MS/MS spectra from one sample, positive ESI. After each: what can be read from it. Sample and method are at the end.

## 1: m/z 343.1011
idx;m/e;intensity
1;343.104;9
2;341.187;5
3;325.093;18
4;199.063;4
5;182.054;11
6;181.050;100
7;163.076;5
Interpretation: The ion is C15H19O9+. It comes off at 170 s.
Fragment ions: 343.104 = C15H19O9+ precursor | 325.093 = C15H17O8+ (loss of H2O) | 181.050 = C9H9O4+ | 163.076 = C10H11O2+

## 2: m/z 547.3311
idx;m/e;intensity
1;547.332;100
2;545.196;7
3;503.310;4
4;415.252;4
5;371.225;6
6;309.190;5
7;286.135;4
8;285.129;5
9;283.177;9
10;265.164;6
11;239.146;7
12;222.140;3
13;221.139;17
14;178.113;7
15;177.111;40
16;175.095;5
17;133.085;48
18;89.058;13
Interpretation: The ion is C24H51O13+. Class: Organooxygen compounds. It comes off at 172 s.
Fragment ions: 547.332 = C24H51O13+ precursor | 503.310 = C22H47O12+ (loss of C2H4O) | 415.252 = C18H39O10+ | 371.225 = C16H35O9+ | 309.190 = C14H29O7+ | 283.177 = C12H27O7+ | 265.164 = C12H25O6+ | 221.139 = C10H21O5+ | 177.111 = C8H17O4+ | 133.085 = C6H13O3+ | 89.058 = C4H9O2+

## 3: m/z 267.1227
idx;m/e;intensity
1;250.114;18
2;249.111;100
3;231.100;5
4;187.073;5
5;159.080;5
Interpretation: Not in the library, but it fragments like Citrinin (CC1=c2c(C)c(O)c(C(=O)O)c(O)c2=COC1C) offset by +16.0313 = +CH4. So [M+H]+ of C14H18O5. The formula is firmer than the structure. It comes off at 173 s.
Fragment ions: 249.111 = C14H17O4+ (loss of H2O) | 231.100 = C14H15O3+ (loss of 2 H2O) | 159.080 = C11H11O+

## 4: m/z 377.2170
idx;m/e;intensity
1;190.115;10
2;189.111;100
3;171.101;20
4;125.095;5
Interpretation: The ion is C18H33O8+. Class: Fatty Acyls. It comes off at 186 s.
Fragment ions: 189.111 = C9H17O4+ | 171.101 = C9H15O3+ | 125.095 = C8H13O+

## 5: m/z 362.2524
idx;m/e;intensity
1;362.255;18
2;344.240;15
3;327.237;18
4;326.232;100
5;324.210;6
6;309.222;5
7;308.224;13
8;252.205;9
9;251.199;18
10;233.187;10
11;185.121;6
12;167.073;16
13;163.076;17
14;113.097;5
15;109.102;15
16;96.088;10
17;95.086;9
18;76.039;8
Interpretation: C18H36NO6+; most likely C18H35NO6 as [M+H]+. No structure assigned. Class: Carboxylic acids and derivatives. It comes off at 191 s.
Candidates for C18H35NO6 [M+H]+, with the chance of each: O=C(O)CNC(=O)CCCCCCCC(O)C(O)CCCCCCO (in silico) 0.17 | not listed 0.83
Fragment ions: 362.255 = C18H36NO6+ precursor | 344.240 = C18H34NO5+ (loss of H2O) | 326.232 = C18H32NO4+ (loss of 2 H2O) | 308.224 = C18H30NO3+ (loss of 3 H2O) | 251.199 = C16H27O2+ | 163.076 = C10H11O2+ | 109.102 = C8H13+ | 95.086 = C7H11+ | 76.039 = C2H6NO2+

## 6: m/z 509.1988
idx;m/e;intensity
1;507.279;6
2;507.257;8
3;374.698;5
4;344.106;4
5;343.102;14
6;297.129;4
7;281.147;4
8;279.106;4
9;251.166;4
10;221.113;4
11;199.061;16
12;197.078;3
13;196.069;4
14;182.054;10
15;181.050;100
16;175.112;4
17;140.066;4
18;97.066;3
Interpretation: C25H33O11+; most likely C25H32O11 as [M+H]+. No structure assigned. Class: Tannins. It comes off at 198 s.
Fragment ions: 343.102 = C15H19O9+ | 251.166 = C15H23O3+ | 199.061 = C9H11O5+ | 181.050 = C9H9O4+ | 175.112 = C12H15O+

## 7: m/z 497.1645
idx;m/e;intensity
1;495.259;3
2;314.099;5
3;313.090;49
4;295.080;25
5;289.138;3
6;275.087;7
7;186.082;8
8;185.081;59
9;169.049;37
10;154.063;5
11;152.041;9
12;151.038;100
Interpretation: C23H29O12+; most likely C23H28O12 as [M+H]+. No structure assigned. Class: Tannins. It comes off at 199 s.
Candidates for C23H28O12 [M+H]+, with the chance of each: COc1cc(C(=O)OCC2OC(Oc3cc(OC)c(OC)c(OC)c3)C(O)C(O)C2O)ccc1O 0.52 | not listed 0.48
Fragment ions: 313.090 = C14H17O8+ | 295.080 = C14H15O7+ | 185.081 = C9H13O4+ | 169.049 = C8H9O4+ | 151.038 = C8H7O3+

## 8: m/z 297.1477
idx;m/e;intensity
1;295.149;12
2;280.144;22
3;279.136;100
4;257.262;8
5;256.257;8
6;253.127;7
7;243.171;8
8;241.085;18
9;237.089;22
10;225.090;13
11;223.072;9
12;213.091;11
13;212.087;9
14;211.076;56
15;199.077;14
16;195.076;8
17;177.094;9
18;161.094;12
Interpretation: C19H21O3+; most likely C19H20O3 as [M+H]+. No structure assigned. It comes off at 206 s.
Candidates for C19H20O3 [M+H]+, with the chance of each: Acerogenin L, O=C1CCCCc2ccc(cc2)Oc2cc(ccc2O)CC1 0.11 | Oc1ccc2cc1Oc1ccc(cc1)CCC(O)CCC=C2 (in silico) 0.05 | not listed 0.84
Fragment ions: 279.136 = C19H19O2+ (loss of H2O) | 241.085 = C15H13O3+ (loss of C4H8) | 237.089 = C16H13O2+ (loss of C3H8O) | 225.090 = C15H13O2+ (loss of C4H8O) | 213.091 = C14H13O2+ (loss of C5H8O) | 211.076 = C14H11O2+ (loss of C5H10O) | 199.077 = C13H11O2+ (loss of C6H10O)

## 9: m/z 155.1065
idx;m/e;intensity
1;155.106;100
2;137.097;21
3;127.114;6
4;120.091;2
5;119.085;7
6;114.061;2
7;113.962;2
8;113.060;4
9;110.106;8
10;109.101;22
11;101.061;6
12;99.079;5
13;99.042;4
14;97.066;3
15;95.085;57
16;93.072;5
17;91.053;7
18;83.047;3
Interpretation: The ion is C9H15O2+. It comes off at 214 s.
Fragment ions: 155.106 = C9H15O2+ precursor | 137.097 = C9H13O+ (loss of H2O) | 119.085 = C9H11+ (loss of 2 H2O) | 113.060 = C6H9O2+ (loss of C3H6) | 109.101 = C8H13+ (loss of CH2O2) | 101.061 = C5H9O2+ (loss of C4H6) | 99.079 = C6H11O+ (loss of C3H4O) | 97.066 = C6H9O+ (loss of C3H6O) | 95.085 = C7H11+ (loss of C2H4O2)

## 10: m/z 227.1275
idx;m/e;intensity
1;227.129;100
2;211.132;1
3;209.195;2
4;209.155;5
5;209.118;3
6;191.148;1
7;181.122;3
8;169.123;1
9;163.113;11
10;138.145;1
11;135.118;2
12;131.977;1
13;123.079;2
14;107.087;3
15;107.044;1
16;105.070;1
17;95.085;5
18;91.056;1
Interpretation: The ion is C12H19O4+. It comes off at 221 s.
Fragment ions: 227.129 = C12H19O4+ precursor | 209.118 = C12H17O3+ (loss of H2O) | 181.122 = C11H17O2+ (loss of CH2O2) | 169.123 = C10H17O2+ (loss of C2H2O2) | 163.113 = C11H15O+ (loss of CH2O2 + H2O) | 107.087 = C8H11+ | 105.070 = C8H9+ | 95.085 = C7H11+

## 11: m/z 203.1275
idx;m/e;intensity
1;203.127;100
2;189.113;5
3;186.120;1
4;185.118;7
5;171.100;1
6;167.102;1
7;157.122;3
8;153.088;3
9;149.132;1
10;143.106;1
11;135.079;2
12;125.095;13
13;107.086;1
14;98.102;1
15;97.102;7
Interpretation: The ion is C10H19O4+. It comes off at 233 s.
Fragment ions: 203.127 = C10H19O4+ precursor | 189.113 = C9H17O4+ (loss of CH2) | 185.118 = C10H17O3+ (loss of H2O) | 171.100 = C9H15O3+ (loss of CH4O) | 157.122 = C9H17O2+ (loss of CH2O2) | 143.106 = C8H15O2+ (loss of C2H4O2) | 125.095 = C8H13O+ (loss of C2H6O3) | 107.086 = C8H11+ (loss of C2H8O4) | 97.102 = C7H13+

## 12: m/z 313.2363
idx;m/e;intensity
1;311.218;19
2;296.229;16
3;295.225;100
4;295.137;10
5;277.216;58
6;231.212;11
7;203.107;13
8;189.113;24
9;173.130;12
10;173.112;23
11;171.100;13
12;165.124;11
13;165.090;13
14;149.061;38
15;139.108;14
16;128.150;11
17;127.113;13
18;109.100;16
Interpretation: The ion is C18H33O4+. It comes off at 252 s.
Fragment ions: 295.225 = C18H31O3+ (loss of H2O) | 277.216 = C18H29O2+ (loss of 2 H2O) | 231.212 = C17H27+ (loss of CH6O4) | 189.113 = C9H17O4+ | 149.061 = C9H9O2+

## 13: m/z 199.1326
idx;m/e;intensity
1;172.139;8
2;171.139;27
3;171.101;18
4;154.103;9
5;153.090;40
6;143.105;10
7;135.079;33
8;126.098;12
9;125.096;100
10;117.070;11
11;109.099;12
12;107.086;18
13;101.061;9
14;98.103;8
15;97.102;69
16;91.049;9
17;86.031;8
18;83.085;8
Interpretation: The ion is C11H19O3+. It comes off at 258 s.
Fragment ions: 171.139 = C10H19O2+ (loss of CO) | 171.101 = C9H15O3+ (loss of C2H4) | 153.090 = C9H13O2+ (loss of C2H6O) | 143.105 = C8H15O2+ (loss of C3H4O) | 125.096 = C8H13O+ (loss of C3H6O2) | 117.070 = C9H9+ (loss of C2H10O3) | 107.086 = C8H11+ (loss of C3H8O3) | 101.061 = C5H9O2+ (loss of C6H10O) | 97.102 = C7H13+ | 83.085 = C6H11+

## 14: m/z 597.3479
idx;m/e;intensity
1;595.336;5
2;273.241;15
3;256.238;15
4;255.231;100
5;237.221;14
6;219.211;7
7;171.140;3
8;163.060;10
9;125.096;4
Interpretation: C28H53O13+; most likely C28H52O13 as [M+H]+. No structure assigned. It comes off at 267 s.
Fragment ions: 273.241 = C16H33O3+ | 255.231 = C16H31O2+ | 237.221 = C16H29O+ | 219.211 = C16H27+ | 163.060 = C6H11O5+

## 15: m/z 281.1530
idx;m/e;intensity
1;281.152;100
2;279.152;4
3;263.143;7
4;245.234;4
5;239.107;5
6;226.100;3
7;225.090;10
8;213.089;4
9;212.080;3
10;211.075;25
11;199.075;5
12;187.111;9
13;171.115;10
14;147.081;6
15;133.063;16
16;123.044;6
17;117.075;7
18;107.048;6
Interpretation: C19H21O2+; most likely C19H20O2 as [M+H]+. No structure assigned. It comes off at 274 s.
Candidates for C19H20O2 [M+H]+, with the chance of each: Oc1ccc2cc1Oc1ccc(cc1)CCCC=CCC2 0.42 | not listed 0.58
Fragment ions: 281.152 = C19H21O2+ precursor | 263.143 = C19H19O+ (loss of H2O) | 239.107 = C16H15O2+ (loss of C3H6) | 225.090 = C15H13O2+ (loss of C4H8) | 213.089 = C14H13O2+ (loss of C5H8) | 211.075 = C14H11O2+ (loss of C5H10) | 199.075 = C13H11O2+ (loss of C6H10) | 187.111 = C13H15O+ (loss of C6H6O) | 171.115 = C13H15+ | 147.081 = C10H11O+ | 133.063 = C9H9O+ | 123.044 = C7H7O2+

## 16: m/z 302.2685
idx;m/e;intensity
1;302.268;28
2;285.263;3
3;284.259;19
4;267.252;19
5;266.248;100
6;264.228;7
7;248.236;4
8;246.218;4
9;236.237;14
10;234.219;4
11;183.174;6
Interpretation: The ion is C17H36NO3+. It comes off at 275 s.
Fragment ions: 302.268 = C17H36NO3+ precursor | 284.259 = C17H34NO2+ (loss of H2O) | 266.248 = C17H32NO+ (loss of 2 H2O) | 236.237 = C16H30N+ (loss of CH6O3) | 183.174 = C12H23O+

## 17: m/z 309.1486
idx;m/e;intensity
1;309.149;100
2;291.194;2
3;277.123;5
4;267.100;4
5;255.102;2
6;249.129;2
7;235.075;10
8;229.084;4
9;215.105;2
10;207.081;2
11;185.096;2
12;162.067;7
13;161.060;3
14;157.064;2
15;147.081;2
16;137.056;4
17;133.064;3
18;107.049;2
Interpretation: The ion is C20H21O3+. It comes off at 288 s.
Fragment ions: 309.149 = C20H21O3+ precursor | 277.123 = C19H17O2+ (loss of CH4O) | 267.100 = C17H15O3+ (loss of C3H6) | 255.102 = C16H15O3+ (loss of C4H6) | 235.075 = C16H11O2+ (loss of C4H10O) | 229.084 = C14H13O3+ (loss of C6H8) | 215.105 = C14H15O2+ (loss of C6H6O) | 207.081 = C15H11O+ | 185.096 = C13H13O+ | 161.060 = C10H9O2+ | 157.064 = C11H9O+ | 147.081 = C10H11O+ | 133.064 = C9H9O+ | 107.049 = C7H7O+

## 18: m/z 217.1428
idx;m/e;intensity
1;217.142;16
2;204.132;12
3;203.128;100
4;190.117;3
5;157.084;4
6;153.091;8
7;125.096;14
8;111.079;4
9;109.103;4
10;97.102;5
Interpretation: C11H21O4+; most likely C11H20O4 as [M+H]+. No structure assigned. It comes off at 292 s.
Candidates for C11H20O4 [M+H]+, with the chance of each: Dimethyl azelate, COC(=O)CCCCCCCC(=O)OC 0.41 | Undecanedioic acid, O=C(O)CCCCCCCCCC(=O)O 0.06 | 10-Methoxy-10-oxodecanoic acid, COC(=O)CCCCCCCCC(=O)O 0.04 | not listed 0.49
Fragment ions: 217.142 = C11H21O4+ precursor | 203.128 = C10H19O4+ (loss of CH2) | 153.091 = C9H13O2+ (loss of C2H8O2) | 125.096 = C8H13O+ (loss of C3H8O3) | 97.102 = C7H13+

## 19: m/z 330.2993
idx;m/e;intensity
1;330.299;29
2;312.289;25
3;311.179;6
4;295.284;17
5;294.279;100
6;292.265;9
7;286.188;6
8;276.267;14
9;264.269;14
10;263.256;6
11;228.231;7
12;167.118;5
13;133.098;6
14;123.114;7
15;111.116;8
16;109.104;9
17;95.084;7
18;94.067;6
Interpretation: The ion is C19H40NO3+. It comes off at 304 s.
Fragment ions: 330.299 = C19H40NO3+ precursor | 312.289 = C19H38NO2+ (loss of H2O) | 294.279 = C19H36NO+ (loss of 2 H2O) | 276.267 = C19H34N+ (loss of 3 H2O) | 264.269 = C18H34N+ (loss of CH6O3) | 228.231 = C14H30NO+ | 111.116 = C8H15+

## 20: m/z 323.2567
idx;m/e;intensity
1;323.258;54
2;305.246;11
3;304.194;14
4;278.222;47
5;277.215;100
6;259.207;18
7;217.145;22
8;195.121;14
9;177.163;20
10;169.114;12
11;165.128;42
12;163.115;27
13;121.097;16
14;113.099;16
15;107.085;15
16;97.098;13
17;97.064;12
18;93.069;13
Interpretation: The ion is C20H35O3+. It comes off at 308 s.
Fragment ions: 323.258 = C20H35O3+ precursor | 305.246 = C20H33O2+ (loss of H2O) | 277.215 = C18H29O2+ (loss of C2H6O) | 259.207 = C18H27O+ (loss of C2H8O2) | 177.163 = C13H21+ | 165.128 = C11H17O+ | 107.085 = C8H11+ | 97.064 = C6H9O+ | 93.069 = C7H9+

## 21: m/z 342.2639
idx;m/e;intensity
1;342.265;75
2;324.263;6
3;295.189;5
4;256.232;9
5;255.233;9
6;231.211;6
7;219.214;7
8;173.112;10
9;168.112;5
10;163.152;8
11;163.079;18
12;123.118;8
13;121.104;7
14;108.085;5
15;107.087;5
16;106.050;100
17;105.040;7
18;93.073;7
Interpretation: The ion is C19H36NO4+. Class: Carboxylic acids and derivatives. It comes off at 334 s.
Fragment ions: 342.265 = C19H36NO4+ precursor | 255.233 = C16H31O2+ (loss of C3H5NO2) | 231.211 = C17H27+ | 107.087 = C8H11+ | 106.050 = C3H8NO3+

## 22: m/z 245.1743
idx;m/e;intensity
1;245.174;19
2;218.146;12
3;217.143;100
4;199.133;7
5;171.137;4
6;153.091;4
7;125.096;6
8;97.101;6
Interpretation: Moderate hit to Diethyl azelate, CCOC(=O)CCCCCCCC(=O)OCC; C13H24O4 as [M+H]+. The formula is firmer than the structure. Belongs to Lipids and lipid-like molecules > Fatty Acyls. It comes off at 340 s.
Fragment ions: 245.174 = C13H25O4+ precursor | 217.143 = C11H21O4+ (loss of C2H4) | 199.133 = C11H19O3+ (loss of C2H6O) | 171.137 = C10H19O2+ (loss of C3H6O2) | 125.096 = C8H13O+ | 97.101 = C7H13+

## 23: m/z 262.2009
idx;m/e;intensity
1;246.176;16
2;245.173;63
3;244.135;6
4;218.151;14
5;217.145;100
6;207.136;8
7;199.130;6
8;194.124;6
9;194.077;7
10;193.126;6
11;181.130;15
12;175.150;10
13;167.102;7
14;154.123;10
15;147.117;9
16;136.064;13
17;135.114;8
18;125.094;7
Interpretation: The ion is C13H28NO4+. Another ion of the same compound would help confirm this. It comes off at 341 s.
Fragment ions: 245.173 = C13H25O4+ (loss of NH3) | 217.145 = C11H21O4+ (loss of C2H7N) | 147.117 = C11H15+

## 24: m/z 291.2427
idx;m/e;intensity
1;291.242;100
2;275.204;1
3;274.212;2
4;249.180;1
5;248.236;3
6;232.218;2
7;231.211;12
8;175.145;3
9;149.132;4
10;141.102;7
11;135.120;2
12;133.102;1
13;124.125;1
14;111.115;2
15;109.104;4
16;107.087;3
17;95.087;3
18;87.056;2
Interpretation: Ion formula probably C18H31N2O+. It comes off at 343 s.
Fragment ions: 291.242 = C18H31N2O+ precursor | 248.236 = C17H30N+ (loss of HNCO) | 231.211 = C17H27+ (loss of CH4N2O) | 149.132 = C11H17+ | 141.102 = C7H13N2O+ | 133.102 = C10H13+ | 107.087 = C8H11+ | 95.087 = C7H11+ | 87.056 = C3H7N2O+

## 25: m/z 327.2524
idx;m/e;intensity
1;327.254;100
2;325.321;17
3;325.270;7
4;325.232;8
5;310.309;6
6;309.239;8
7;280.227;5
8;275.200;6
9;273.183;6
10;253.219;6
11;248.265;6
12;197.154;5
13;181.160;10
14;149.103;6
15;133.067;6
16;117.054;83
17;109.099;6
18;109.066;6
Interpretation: The ion is C19H35O4+. It comes off at 356 s.
Fragment ions: 327.254 = C19H35O4+ precursor | 275.200 = C18H27O2+ (loss of CH8O2) | 197.154 = C12H21O2+ | 181.160 = C12H21O+ | 117.054 = C5H9O3+ | 109.066 = C7H9O+

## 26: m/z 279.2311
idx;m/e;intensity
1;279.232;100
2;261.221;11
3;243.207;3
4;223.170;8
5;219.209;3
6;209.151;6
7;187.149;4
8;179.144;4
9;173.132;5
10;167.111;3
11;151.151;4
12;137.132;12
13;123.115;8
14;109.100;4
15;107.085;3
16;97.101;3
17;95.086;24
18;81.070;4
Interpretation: The ion is C18H31O2+. It comes off at 362 s.
Fragment ions: 279.232 = C18H31O2+ precursor | 261.221 = C18H29O+ (loss of H2O) | 223.170 = C14H23O2+ (loss of C4H8) | 179.144 = C12H19O+ | 137.132 = C10H17+ | 107.085 = C8H11+ | 97.101 = C7H13+ | 95.086 = C7H11+ | 81.070 = C6H9+

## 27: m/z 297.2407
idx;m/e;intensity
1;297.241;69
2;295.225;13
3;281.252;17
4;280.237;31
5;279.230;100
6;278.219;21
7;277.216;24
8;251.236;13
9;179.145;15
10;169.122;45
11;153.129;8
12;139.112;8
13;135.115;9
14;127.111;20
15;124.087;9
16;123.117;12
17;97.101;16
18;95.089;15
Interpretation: Ion formula probably C18H33O3+. It comes off at 382 s.
Fragment ions: 297.241 = C18H33O3+ precursor | 279.230 = C18H31O2+ (loss of H2O) | 251.236 = C17H31O+ (loss of CH2O2) | 169.122 = C10H17O2+ | 139.112 = C9H15O+ | 127.111 = C8H15O+ | 123.117 = C9H15+ | 97.101 = C7H13+

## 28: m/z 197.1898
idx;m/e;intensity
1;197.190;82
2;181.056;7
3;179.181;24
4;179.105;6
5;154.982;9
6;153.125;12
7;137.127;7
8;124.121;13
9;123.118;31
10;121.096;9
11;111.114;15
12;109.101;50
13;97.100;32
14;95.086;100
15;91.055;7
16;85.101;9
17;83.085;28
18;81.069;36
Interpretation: The ion is C13H25O+. It comes off at 394 s.
Fragment ions: 197.190 = C13H25O+ precursor | 179.181 = C13H23+ (loss of H2O) | 109.101 = C8H13+ (loss of C5H12O) | 95.086 = C7H11+ | 85.101 = C6H13+ | 83.085 = C6H11+ | 81.069 = C6H9+

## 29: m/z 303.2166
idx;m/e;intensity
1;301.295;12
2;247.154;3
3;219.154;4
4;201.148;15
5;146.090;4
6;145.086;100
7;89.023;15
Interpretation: C16H31O5+; most likely C16H30O5 as [M+H]+. No structure assigned. Class: Fatty Acyls. It comes off at 405 s.
Candidates for C16H30O5 [M+H]+, with the chance of each: dibutyl 2-butoxybutanedioate, CCCCOC(=O)CC(OCCCC)C(=O)OCCCC 0.50 | bis(2-methylpropyl) 2-(2-methylpropoxy)butanedioate, CC(C)COC(=O)CC(OCC(C)C)C(=O)OCC(C)C 0.15 | not listed 0.35
Fragment ions: 201.148 = C11H21O3+ | 145.086 = C7H13O3+ | 89.023 = C3H5O3+

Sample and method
Source: Homo sapiens
Instrument: maXis
Preparation in this study: Skin swabs from face locations; LC-MS/MS on a maXis QTOF instrument.
Run details: time: day 1, 8 hours after first use; material: facial skin swab; treatment: Colgate facial cleanser
Project: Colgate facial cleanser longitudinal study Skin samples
Keywords: Facial cleanser, skin, temporal
